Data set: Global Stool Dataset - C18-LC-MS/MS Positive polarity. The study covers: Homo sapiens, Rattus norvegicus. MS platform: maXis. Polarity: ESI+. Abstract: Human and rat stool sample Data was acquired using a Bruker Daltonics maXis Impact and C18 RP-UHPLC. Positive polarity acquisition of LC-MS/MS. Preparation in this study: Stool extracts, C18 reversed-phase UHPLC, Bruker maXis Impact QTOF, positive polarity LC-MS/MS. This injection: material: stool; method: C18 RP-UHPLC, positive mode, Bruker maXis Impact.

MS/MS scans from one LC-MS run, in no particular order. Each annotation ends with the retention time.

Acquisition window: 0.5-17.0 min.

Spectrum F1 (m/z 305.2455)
121.0999|999 [C9H13+]
107.0870|611
149.1313|592 [C11H17+]
131.0811|335
119.0866|327 [C9H11+]
135.1146|295 [C10H15+]
159.1166|291 [C12H15+]
163.1483|282 [C12H19+]
133.0995|272 [C10H13+]
147.1145|270 [C11H15+]
105.0694|254 [C8H9+]
95.0849|246 [C7H11+]
91.0535|244 [C7H7+]
163.1091|223 [C11H15O+]
Call: Composition C20H33O2+; not identified further. Retention 9.5 min.

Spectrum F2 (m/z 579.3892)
255.2097|999 [C19H27+]
161.1309|333 [C12H17+]
435.2753|331 [C25H39O6+]
256.2147|204
147.1166|143 [C11H15+]
579.3915|135 [C33H55O8+ precursor]
273.2221|131 [C19H29O+]
173.1308|93 [C13H17+]
163.0595|84 [C6H11O5+]
145.1049|84
135.1183|79
133.0986|75 [C10H13+]
436.2705|60
285.2526|55
Call: Timosaponin a1, CC1CCC2(OC1)OC1CC3C4CCC5CC(OC6OC(CO)C(O)C(O)C6O)CCC5(C)C4CCC3(C)C1C2C or a close isomer (C33H54O8, [M+H]+). Retention 8.1 min.
Structure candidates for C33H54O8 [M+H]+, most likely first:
  Timosaponin a1, CC1CCC2(OC1)OC1CC3C4CCC5CC(OC6OC(CO)C(O)C(O)C6O)CCC5(C)C4CCC3(C)C1C2C: 0.24
  CC1CCC2(OC1)OC1CC3C4CCC5CC(OC(O)C(O)=C(O)C(O)CCO)CCC5(C)C4CCC3(C)C1C2C: 0.04
  something else: 0.72

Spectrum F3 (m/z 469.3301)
161.1311|999 [C12H17+]
201.1653|991
180.0990|939
187.1467|929 [C14H19+]
121.1016|899 [C9H13+]
199.1478|895 [C15H19+]
185.1331|837 [C14H17+]
133.0994|795 [C10H13+]
203.1426|733 [C14H19O+]
105.0699|701 [C8H9+]
107.0853|626 [C8H11+]
119.0854|626 [C9H11+]
145.1005|594 [C11H13+]
175.1469|579 [C13H19+]
Call: Composition C30H45O4+; not identified further. Retention 6.6 min.

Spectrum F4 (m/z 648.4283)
291.2309|999 [C19H31O2+]
103.0386|903 [C4H7O3+]
247.2025|759 [C17H27O+]
165.0884|363 [C10H13O2+]
648.4316|318 [C33H62NO11+ precursor]
292.2335|290
147.0656|274 [C6H11O4+]
175.0956|248 [C8H15O4+]
235.1169|241 [C10H19O6+]
248.2059|223
121.0642|216 [C8H9O+]
191.0907|215 [C8H15O5+]
131.0694|210 [C6H11O3+]
505.2645|189 [C24H41O11+]
Call: Ion C33H62NO11+, likely [M+NH4]+ of C33H58O11; structure open. Retention 10.2 min.
Structure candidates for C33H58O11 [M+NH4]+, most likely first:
  CCCCCCCCCc1ccc(OCCOCCOCCOCCOCCOCCOCCOCCOCC(=O)O)cc1 (in silico): 0.17
  CCC(C)CCC(CC)c1ccc(OCCOCCOCCOCCOCCOCCOCCOCCOCC(=O)O)cc1: 0.07
  something else: 0.76

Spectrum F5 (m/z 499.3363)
499.3367|999 [C29H48NaO5+ precursor]
335.2538|324
481.3245|262 [C29H46NaO4+ (loss of H2O)]
482.3276|106
336.2572|103
317.2428|68
480.3165|60
187.0715|44 [C10H12NaO2+]
497.3553|42
167.1001|19
483.3383|19
334.2384|18
235.1606|18
337.2553|16
Call: Ion C29H48NaO5+, likely [M+Na]+ of C29H48O5; structure open. Likely class: Prenol lipids. Retention 10.3 min.
Structure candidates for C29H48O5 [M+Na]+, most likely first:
  CC1=C(C)C(=O)C(CCC(C)(O)CCCC(C)CCCC(C)CCCC(C)C(=O)O)=C(C)C1=O: 0.20
  Cc1c(C)c2c(c(C)c1O)CCC(C)(CCCC(C)CCCC(C)(O)CCCC(C)C(=O)O)O2 (in silico): 0.14
  something else: 0.66

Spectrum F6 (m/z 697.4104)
697.4111|999 [C35H62NaO12+ precursor]
639.4017|32
375.2503|14
640.4225|11
611.3010|8 [C29H48NaO12+ (loss of C6H14)]
247.2040|7
103.0383|6 [C4H7O3+]
433.2516|6 [C23H38NaO6+]
377.2803|6
291.2308|6
165.0952|6
680.3847|6
694.4760|6
514.2581|6
Call: Ion C35H62NaO12+, likely [M+Na]+ of C35H62O12; structure open. Another ion of the same compound would help confirm this. Retention 10.1 min.

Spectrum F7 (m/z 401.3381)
383.3269|999 [C27H43O+ (loss of H2O)]
201.1581|458
119.0864|442 [C9H11+]
255.2066|403 [C19H27+]
384.3333|342
187.1499|306
159.1147|304 [C12H15+]
227.1791|299 [C17H23+]
145.0981|267
95.0860|265 [C7H11+]
133.1008|248 [C10H13+]
301.2549|245
173.1319|241 [C13H17+]
121.0995|230 [C9H13+]
Call: Composition C27H45O2+; not identified further. Likely class: Steroids and steroid derivatives. Retention 8.8 min.

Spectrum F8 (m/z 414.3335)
414.3349|999 [C27H44NO2+ precursor]
253.1939|322 [C19H25+]
157.0987|203 [C12H13+]
159.1152|202 [C12H15+]
133.1034|197
147.1160|189 [C11H15+]
396.3240|184 [C27H42NO+ (loss of H2O)]
197.1328|176 [C15H17+]
175.1118|175 [C12H15O+]
271.2041|170 [C19H27O+]
255.2035|159
175.1530|151
230.1230|114
161.1300|108 [C12H17+]
Call: Composition C27H44NO2+; not identified further. Likely class: Steroids and steroid derivatives. Retention 6.7 min.
Structure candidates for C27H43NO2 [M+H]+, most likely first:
  Solasodine, CC1CCC2(NC1)OC1CC3C4CC=C5CC(O)CCC5(C)C4CCC3(C)C1C2C: 0.26
  CC1CCC2(OC1)OC1CC3C4CC=C5CC(N)CCC5(C)C4CCC3(C)C1C2C: 0.06
  Rubijervine, CC1CCC2C(C)C3C(CC4C5CC=C6CC(O)CCC6(C)C5CC(O)C43C)N2C1: 0.06
  CC1CCNC2(C1)OC1CC3C4CC=C5CC(O)CCC5(C)C4CCC3(C)C1C2C: 0.05
  something else: 0.57

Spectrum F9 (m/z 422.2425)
130.0650|999 [C9H8N+]
168.1011|390 [C9H14NO2+]
180.1010|262
131.0677|89
293.1841|69 [C16H25N2O3+]
108.0800|47 [C7H10N+]
150.0905|47 [C9H12NO+]
295.1424|45 [C18H19N2O2+]
169.1041|34
181.1039|34
275.1738|29
Call: Ion C25H32N3O3+, likely [M+H]+ of C25H31N3O3; structure open. Retention 7.0 min.

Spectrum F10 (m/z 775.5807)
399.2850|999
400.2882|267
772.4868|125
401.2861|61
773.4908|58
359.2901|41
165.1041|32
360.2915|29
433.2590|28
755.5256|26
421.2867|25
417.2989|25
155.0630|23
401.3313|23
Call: Composition C48H80NaO6+; not identified further. Likely class: Steroids and steroid derivatives. Retention 10.1 min.

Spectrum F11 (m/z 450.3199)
414.2983|999 [C26H40NO3+ (loss of 2 H2O)]
339.2679|827 [C24H35O+]
215.1755|639
321.2573|611 [C24H33+]
211.1469|514 [C16H19+]
147.1151|474 [C11H15+]
229.1569|403 [C16H21O+]
415.3014|400
431.2397|389
419.1375|370
161.1322|367 [C12H17+]
133.1022|353 [C10H13+]
334.0826|339
213.1621|334 [C16H21+]
Call: glycodeoxycholic acid, CC(CCC(=O)NCC(=O)O)C1CCC2C3CCC4CC(O)CCC4(C)C3CC(O)C12C or a close isomer (C26H43NO5, [M+H]+). Likely class: Steroids and steroid derivatives. Retention 7.4 min.
Structure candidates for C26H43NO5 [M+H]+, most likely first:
  glycodeoxycholic acid, CC(CCC(=O)NCC(=O)O)C1CCC2C3CCC4CC(O)CCC4(C)C3CC(O)C12C: 0.46
  Glycoursodeoxycholic acid, CC(CCC(=O)NCC(=O)O)C1CCC2C3C(O)CC4CC(O)CCC4(C)C3CCC12C: 0.11
  Glycohyodeoxycholic acid, CC(CCC(=O)NCC(=O)O)C1CCC2C3CC(O)C4CC(O)CCC4(C)C3CCC12C: 0.05
  something else: 0.38

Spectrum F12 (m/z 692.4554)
247.2034|999 [C17H27O+]
291.2296|991 [C19H31O2+]
103.0384|889 [C4H7O3+]
692.4567|573 [C35H66NO12+ precursor]
165.0913|481 [C10H13O2+]
292.2366|320
235.1148|253 [C10H19O6+]
207.1220|233 [C9H19O5+]
175.0973|231 [C8H15O4+]
131.0702|224 [C6H11O3+]
177.1112|209 [C8H17O4+]
191.0902|203 [C8H15O5+]
248.2102|193
349.2780|192
Call: Ion C35H66NO12+, likely [M+NH4]+ of C35H62O12; structure open. Retention 10.2 min.
Structure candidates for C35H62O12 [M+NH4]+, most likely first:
  CCCCCCCCCc1ccc(OCCOCCOCCOCCOCCOCCOCCOCCOCCOCC(=O)O)cc1: 0.48
  CCC(C)CCC(CC)c1ccc(OCCOCCOCCOCCOCCOCCOCCOCCOCCOCC(=O)O)cc1: 0.06
  something else: 0.46

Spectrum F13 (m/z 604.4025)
247.2051|999 [C17H27O+]
291.2289|991 [C19H31O2+]
103.0382|929 [C4H7O3+]
165.0906|516 [C10H13O2+]
175.0959|437 [C8H15O4+]
147.0654|281 [C6H11O4+]
209.1162|280 [C12H17O3+]
131.0699|271 [C6H11O3+]
121.0644|265 [C8H9O+]
235.1186|249
191.0868|237 [C15H11+]
292.2317|237
461.2343|229 [C22H37O10+]
604.4061|229 [C31H58NO10+ precursor]
Call: Composition C31H58NO10+; not identified further. Retention 10.2 min.

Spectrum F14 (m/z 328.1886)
131.0485|999 [C9H7O+]
103.0544|434 [C8H7+]
161.0578|298 [C10H9O2+]
167.1295|148
135.0441|117 [C8H7O2+]
97.0682|82
132.0518|82
104.0606|73
162.0615|66
187.0728|62 [C12H11O2+]
308.2223|60
133.0992|59 [C10H13+]
256.1734|58
124.0736|53 [C7H10NO+]
Call: Composition C20H26NO3+; not identified further. Likely class: Benzodioxoles. Retention 9.0 min.

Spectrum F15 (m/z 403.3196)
385.3092|999 [C26H41O2+ (loss of H2O)]
145.1016|530 [C11H13+]
213.1638|470 [C16H21+]
180.1003|433
227.1764|412 [C17H23+]
119.0865|360 [C9H11+]
159.1163|343 [C12H15+]
199.1437|337
151.1135|334
201.1664|321
215.1759|287 [C16H23+]
254.2024|276
253.1920|270
183.1114|257
Call: Composition C26H43O3+; not identified further. Likely class: Steroids and steroid derivatives. Retention 6.9 min.

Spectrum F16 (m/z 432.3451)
414.3382|999 [C27H44NO2+ (loss of H2O)]
273.2224|583 [C19H29O+]
432.3450|514 [C27H46NO3+ precursor]
255.2091|430 [C19H27+]
415.3399|395
309.1231|249
274.2266|245
168.0961|205
161.1265|190
256.2114|163
147.1197|158
260.1260|155
163.1114|154 [C11H15O+]
145.0989|141 [C11H13+]
Call: Composition C27H46NO3+; not identified further. Retention 6.9 min.

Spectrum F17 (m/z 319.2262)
273.2225|999 [C19H29O+ (loss of CH2O2)]
255.2098|818 [C19H27+ (loss of CH2O2 + H2O)]
147.1138|552
159.1148|449 [C12H15+]
301.2106|438
121.1019|429 [C9H13+]
133.1014|413 [C10H13+]
161.1310|355 [C12H17+]
149.1346|330
199.1466|330 [C15H19+]
283.2044|330 [C20H27O+ (loss of 2 H2O)]
191.1380|262
123.0836|261
139.1121|259 [C9H15O+]
Call: Composition C20H31O3+; not identified further. Retention 8.2 min.
Structure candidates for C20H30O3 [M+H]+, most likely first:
  Isosteviol, CC12CCC3C(CCC4C(C)(C(=O)O)CCCC34C)(CC1=O)C2: 0.10
  something else: 0.90

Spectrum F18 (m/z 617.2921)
430.2091|999 [C26H28N3O3+]
311.1374|719 [C18H19N2O3+]
180.0994|649
265.1333|518 [C17H17N2O+]
146.0582|439
285.1578|336 [C17H21N2O2+]
271.1389|278 [C11H19N4O4+]
431.2101|274
347.1558|255
266.1371|242
299.1368|233
599.2875|214 [C34H39N4O6+ (loss of H2O)]
251.1199|203 [C9H19N2O6+]
289.1558|203
Call: Ion C34H41N4O7+, likely [M+H]+ of C34H40N4O7; structure open. Retention 6.8 min.
Structure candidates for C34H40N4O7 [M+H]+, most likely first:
  C=CC1=C(C)C(Cc2[nH]c(C3c4[nH]c(Cc5[nH]c(C=O)c(C)c5CC)c(C)c4C(O)C3C(=O)O)c(CCC(=O)O)c2C)NC1=O (in silico): 0.11
  something else: 0.89

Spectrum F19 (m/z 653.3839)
653.3856|999 [C33H58NaO11+ precursor]
595.3773|26
345.2412|20
433.2585|20 [C23H38NaO6+]
375.2380|17 [C19H35O7+]
596.3787|14
567.2770|14 [C27H44NaO11+ (loss of C6H14)]
650.4323|13
331.2568|13 [C20H36NaO2+]
415.2486|12 [C18H39O10+]
361.1483|12
305.2387|9
359.2946|9 [C24H39O2+]
335.2383|8
Call: Ion C33H58NaO11+, likely [M+Na]+ of C33H58O11; structure open. Another ion of the same compound would help confirm this. Retention 10.1 min.
